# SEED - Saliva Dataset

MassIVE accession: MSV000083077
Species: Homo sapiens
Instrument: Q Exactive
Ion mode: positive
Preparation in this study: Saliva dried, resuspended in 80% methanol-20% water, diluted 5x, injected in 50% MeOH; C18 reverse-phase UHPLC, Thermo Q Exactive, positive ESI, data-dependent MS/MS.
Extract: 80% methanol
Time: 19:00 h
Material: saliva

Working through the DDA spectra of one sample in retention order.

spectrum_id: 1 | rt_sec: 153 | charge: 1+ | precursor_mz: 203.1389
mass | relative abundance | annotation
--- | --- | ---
69.070 | 0.05 | C5H9+ (loss of C4H10N2O3)
70.065 | 1.00 | C4H8N+ (loss of C5H11NO3)
71.069 | 0.03 | 
86.096 | 0.99 | C5H12N+ (loss of C4H7NO3)
87.100 | 0.02 | 
126.055 | 0.02 | 
The ion is C9H19N2O3+. Likely class: Carboxylic acids and derivatives. Estimated probability 1.00.

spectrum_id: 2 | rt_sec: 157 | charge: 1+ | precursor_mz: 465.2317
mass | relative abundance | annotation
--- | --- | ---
70.065 | 0.23 | C4H8N+
72.081 | 0.04 | C4H10N+
84.081 | 0.04 | C5H10N+
86.096 | 0.17 | C5H12N+
110.071 | 0.05 | C5H8N3+
129.102 | 0.03 | C6H13N2O+
136.076 | 0.03 | C8H10NO+
138.053 | 0.16 | C5H9NNaO2+
140.068 | 0.05 | C5H11NNaO2+
154.084 | 0.05 | C6H13NNaO2+
237.121 | 0.29 | C10H18N2NaO3+
251.137 | 0.15 | C11H20N2NaO3+
255.095 | 0.12 | C9H16N2NaO5+
350.205 | 0.42 | C16H29N3NaO4+ (loss of C4H5NO3)
351.210 | 0.03 | 
352.148 | 0.36 | C14H23N3NaO6+ (loss of C6H11NO)
353.151 | 0.03 | 
465.232 | 1.00 | C20H34N4NaO7+ precursor
Ion C20H34N4NaO7+, likely [M+Na]+ of C20H34N4O7; structure open. Estimated probability 0.99.
Candidates for C20H34N4O7 [M+Na]+, with the chance of each: CCC(C)C(NC(=O)C1CCCN1C(=O)C(NC(=O)C(N)CC(=O)O)C(C)C)C(=O)O (in silico) 0.07; CC(C)CC(NC(=O)C1CCCN1C(=O)C(NC(=O)C(N)CC(=O)O)C(C)C)C(=O)O (in silico) 0.05; other 0.88

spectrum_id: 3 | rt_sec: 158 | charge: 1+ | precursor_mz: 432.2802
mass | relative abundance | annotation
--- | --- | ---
70.065 | 0.33 | 
71.069 | 0.03 | 
86.096 | 0.03 | 
87.044 | 0.05 | C4H7O2+
89.060 | 1.00 | C4H9O2+
131.071 | 0.02 | 
133.086 | 0.59 | C6H13O3+
134.089 | 0.02 | 
177.112 | 0.16 | C8H17O4+
181.115 | 0.03 | 
195.112 | 0.03 | 
221.138 | 0.02 | 
244.141 | 0.02 | 
279.134 | 0.02 | 
389.219 | 0.03 | 
415.254 | 0.09 | C18H39O10+ (loss of NH3)
The ion is C18H42NO10+. Likely class: Organooxygen compounds. Estimated probability 1.00.

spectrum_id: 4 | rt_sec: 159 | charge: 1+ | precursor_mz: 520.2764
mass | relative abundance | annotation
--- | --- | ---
70.065 | 0.68 | C4H8N+
72.081 | 0.06 | C4H10N+
120.081 | 0.50 | C8H10N+
143.118 | 0.18 | C7H15N2O+
171.113 | 0.16 | C8H15N2O2+
185.092 | 0.02 | 
203.102 | 1.00 | C8H15N2O4+
204.106 | 0.04 | 
217.134 | 0.05 | C13H17N2O+
245.128 | 0.05 | C14H17N2O2+
273.160 | 0.03 | 
318.181 | 0.03 | 
350.171 | 0.15 | C17H24N3O5+ (loss of C8H14N2O2)
Ion C25H38N5O7+, likely [M+H]+ of C25H37N5O7; structure open. Likely class: Polypeptides. Estimated probability 1.00.
Candidates for C25H37N5O7 [M+H]+, with the chance of each: CC(N)C(=O)NC(C(=O)NC(Cc1ccccc1)C(=O)N1CCCC1C(=O)NC(CO)C(=O)O)C(C)C (in silico) 0.14; other 0.86

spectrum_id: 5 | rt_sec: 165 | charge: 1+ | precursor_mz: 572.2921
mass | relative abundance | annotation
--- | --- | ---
70.065 | 1.00 | C4H8N+
72.081 | 0.19 | C4H10N+
84.044 | 0.09 | C4H6NO+
84.081 | 0.08 | C5H10N+
86.096 | 0.15 | C5H12N+
101.071 | 0.02 | 
116.071 | 0.02 | 
120.081 | 0.02 | 
126.055 | 0.02 | 
127.086 | 0.04 | C6H11N2O+
129.102 | 0.07 | C6H13N2O+
147.077 | 0.02 | 
155.081 | 0.02 | 
199.071 | 0.06 | C8H11N2O4+
227.066 | 0.06 | C9H11N2O5+
229.155 | 0.83 | C11H21N2O3+
230.158 | 0.05 | 
245.077 | 0.06 | C9H13N2O6+
The ion is C25H42N5O10+. Likely class: Carboxylic acids and derivatives. Estimated probability 0.99.

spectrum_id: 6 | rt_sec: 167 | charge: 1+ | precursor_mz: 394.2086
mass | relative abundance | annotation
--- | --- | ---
70.065 | 1.00 | C4H8N+
84.044 | 0.13 | C4H6NO+
86.096 | 0.29 | C5H12N+
98.060 | 0.06 | C5H8NO+
101.071 | 0.20 | C4H9N2O+
110.071 | 0.07 | C5H8N3+
115.087 | 0.14 | C5H11N2O+
126.055 | 0.07 | C6H8NO2+
141.102 | 0.67 | C7H13N2O+
169.097 | 0.70 | C8H13N2O2+
195.113 | 0.10 | C10H15N2O2+ (loss of C8H13N3O3)
212.140 | 0.07 | C10H18N3O2+ (loss of C8H10N2O3)
226.119 | 0.22 | C10H16N3O3+ (loss of C8H12N2O2)
266.151 | 0.10 | C13H20N3O3+ (loss of C5H8N2O2)
283.176 | 0.12 | C13H23N4O3+ (loss of C5H5NO2)
323.171 | 0.31 | C15H23N4O4+ (loss of C3H5NO)
366.214 | 0.13 | C17H28N5O4+ (loss of CO)
394.209 | 0.22 | C18H28N5O5+ precursor
Ion C18H28N5O5+, likely [M+H]+ of C18H27N5O5; structure open. Likely class: Carboxylic acids and derivatives. Estimated probability 1.00.

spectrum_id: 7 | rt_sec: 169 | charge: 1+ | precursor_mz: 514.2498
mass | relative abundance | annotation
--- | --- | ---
60.045 | 0.04 | C2H6NO+
70.065 | 1.00 | C4H8N+
86.096 | 0.43 | C5H12N+
102.055 | 0.05 | C4H8NO2+
126.055 | 0.05 | C6H8NO2+
157.097 | 0.27 | C7H13N2O2+
167.081 | 0.56 | C8H11N2O2+
171.076 | 0.08 | C7H11N2O3+
173.128 | 0.16 | C8H17N2O2+
185.092 | 0.32 | C8H13N2O3+
189.087 | 0.05 | C7H13N2O4+
199.071 | 0.10 | C8H11N2O4+
201.123 | 0.05 | C9H17N2O3+
217.082 | 0.05 | C8H13N2O5+
254.113 | 0.07 | C11H16N3O4+
280.165 | 0.16 | C14H22N3O3+
365.145 | 0.08 | C16H21N4O6+ (loss of C6H15NO3)
383.156 | 0.04 | C16H23N4O7+ (loss of C6H13NO2)
Ion C22H36N5O9+, likely [M+H]+ of C22H35N5O9; structure open. Likely class: Carboxylic acids and derivatives. Estimated probability 0.98.

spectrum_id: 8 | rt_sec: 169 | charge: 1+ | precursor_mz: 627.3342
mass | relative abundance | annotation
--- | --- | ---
60.045 | 0.07 | C2H6NO+
70.065 | 0.94 | C4H8N+
86.096 | 1.00 | C5H12N+
157.097 | 0.34 | C7H13N2O2+
167.081 | 0.82 | C8H11N2O2+
173.128 | 0.09 | C8H17N2O2+
185.092 | 0.50 | C8H13N2O3+
199.071 | 0.07 | C8H11N2O4+
199.180 | 0.11 | C11H23N2O+
201.123 | 0.06 | C9H17N2O3+
202.118 | 0.06 | C8H16N3O3+
254.113 | 0.14 | C11H16N3O4+
280.165 | 0.37 | C14H22N3O3+
298.175 | 0.26 | C14H24N3O4+
365.146 | 0.09 | 
383.157 | 0.08 | C16H23N4O7+
383.265 | 0.09 | 
496.238 | 0.08 | 
The ion is C28H47N6O10+. Likely class: Carboxylic acids and derivatives. Estimated probability 0.97.

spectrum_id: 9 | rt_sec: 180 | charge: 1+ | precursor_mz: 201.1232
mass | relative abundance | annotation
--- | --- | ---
60.045 | 0.35 | C2H6NO+ (loss of C7H11NO2)
84.081 | 0.02 | 
86.096 | 1.00 | C5H12N+ (loss of C4H5NO3)
87.055 | 0.29 | C3H7N2O+ (loss of C6H10O2)
110.071 | 0.03 | 
128.107 | 0.15 | C7H14NO+ (loss of C2H3NO2)
173.128 | 0.74 | C8H17N2O2+ (loss of CO)
174.132 | 0.02 | 
The ion is C9H17N2O3+. Likely class: Carboxylic acids and derivatives. Estimated probability 1.00.

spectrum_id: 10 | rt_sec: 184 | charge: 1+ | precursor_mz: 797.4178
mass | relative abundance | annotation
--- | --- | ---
70.065 | 1.00 | C4H8N+
71.069 | 0.05 | 
84.044 | 0.12 | C4H6NO+
84.081 | 0.05 | C5H10N+
86.096 | 0.11 | C5H12N+
98.060 | 0.09 | C5H8NO+
101.071 | 0.08 | C4H9N2O+
110.071 | 0.05 | C5H8N3+
126.055 | 0.12 | C6H8NO2+
127.087 | 0.28 | C6H11N2O+
129.102 | 0.09 | C6H13N2O+
136.076 | 0.12 | C8H10NO+
155.081 | 0.34 | C7H11N2O2+
194.093 | 0.05 | C9H12N3O2+
229.154 | 0.17 | C11H21N2O3+
252.135 | 0.08 | C12H18N3O3+
300.134 | 0.16 | C16H18N3O3+
480.282 | 0.21 | 
Ion C39H57N8O10+, likely [M+H]+ of C39H56N8O10; structure open. Likely class: Polypeptides. Estimated probability 0.92.

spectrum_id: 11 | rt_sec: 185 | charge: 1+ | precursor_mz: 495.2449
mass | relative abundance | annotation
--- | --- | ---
70.065 | 0.09 | C4H8N+
84.044 | 0.03 | 
86.096 | 1.00 | C5H12N+
87.100 | 0.02 | 
102.055 | 0.03 | 
116.071 | 0.05 | C5H10NO2+
120.081 | 0.18 | C8H10N+
126.055 | 0.04 | C6H8NO2+
166.086 | 0.17 | C9H12NO2+
171.076 | 0.05 | C7H11N2O3+
173.128 | 0.06 | C8H17N2O2+
181.061 | 0.08 | C8H9N2O3+
189.087 | 0.05 | C7H13N2O4+
199.071 | 0.15 | C8H11N2O4+
217.082 | 0.06 | C8H13N2O5+
266.149 | 0.04 | C13H20N3O3+
279.170 | 0.10 | C15H23N2O3+
312.155 | 0.07 | C14H22N3O5+ (loss of C9H13NO3)
Ion C23H35N4O8+, likely [M+H]+ of C23H34N4O8; structure open. Likely class: Polypeptides. Estimated probability 1.00.
Candidates for C23H34N4O8 [M+H]+, with the chance of each: CC(C)CC(NC(=O)C(CO)NC(=O)C(N)CCC(=O)O)C(=O)NC(Cc1ccccc1)C(=O)O (in silico) 0.20; other 0.80

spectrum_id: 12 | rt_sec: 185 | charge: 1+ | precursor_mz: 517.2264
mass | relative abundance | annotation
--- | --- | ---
70.065 | 1.00 | C4H8N+
72.081 | 0.21 | C4H10N+
84.044 | 0.17 | C4H6NO+
84.081 | 0.25 | C5H10N+
86.096 | 0.56 | C5H12N+
110.071 | 0.15 | C5H8N3+
120.081 | 0.16 | C8H10N+
126.055 | 0.20 | C6H8NO2+
127.087 | 0.14 | C6H11N2O+
129.102 | 0.21 | C6H13N2O+
136.076 | 0.19 | C8H10NO+
239.063 | 0.18 | C8H12N2NaO5+
241.116 | 0.30 | C9H18N2NaO4+
257.075 | 0.36 | C8H14N2NaO6+
334.143 | 0.09 | C21H20NO3+ (loss of C2H14N3NaO5)
370.159 | 0.51 | 
388.183 | 0.16 | C18H27N3NaO5+ (loss of C5H7NO3)
517.226 | 0.84 | C23H34N4NaO8+ precursor
Ion C23H34N4NaO8+, likely [M+Na]+ of C23H34N4O8; structure open. Likely class: Polypeptides. This ion alone may not settle the call. Estimated probability 0.93.
